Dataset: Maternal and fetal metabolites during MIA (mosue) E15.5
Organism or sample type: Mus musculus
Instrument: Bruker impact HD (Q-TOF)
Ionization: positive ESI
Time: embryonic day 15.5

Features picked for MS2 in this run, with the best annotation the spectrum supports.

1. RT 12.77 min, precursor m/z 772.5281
145.099  99 (C11H13+), 184.072  710 (C5H15NO4P+), 385.273  765, 387.284  116 (C25H39O3+), 388.263  213, 593.440  102, 631.501  234, 768.592  123, 769.597  171, 772.525  999 (C45H75NO7P+ precursor)
Ion formula C45H75NO7P+; adduct and structure open. Likely class: Glycerophospholipids. Estimated probability 0.91.

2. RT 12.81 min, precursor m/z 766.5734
101.070  62, 184.041  32, 184.072  999 (C5H15NO4P+), 185.077  119, 623.504  67, 762.607  36, 763.514  34, 763.602  57, 764.521  70, 766.575  200 (C44H81NO7P+ precursor)
Lipid: PC O-36:5 (C44H80NO7P, [M+H]+).

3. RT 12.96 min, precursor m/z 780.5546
124.998  36, 146.979  43, 184.072  999 (C5H15NO4P+), 185.076  49, 597.482  45, 721.471  42 (C41H70O8P+), 722.492  22, 780.551  697 (C44H79NO8P+ precursor)
Ion formula C44H79NO8P+; adduct and structure open. Likely class: Glycerophospholipids. Estimated probability 1.00.

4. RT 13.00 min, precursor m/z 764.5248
101.071  78, 184.073  999 (C5H15NO4P+), 185.077  114, 341.307  138, 623.503  714 (C41H67O4+), 624.509  346, 627.536  460, 628.542  107, 762.596  98, 764.519  509 (C43H75NO8P+ precursor)
Ion formula C43H75NO8P+; adduct and structure open. Likely class: Glycerophospholipids. Estimated probability 0.99.
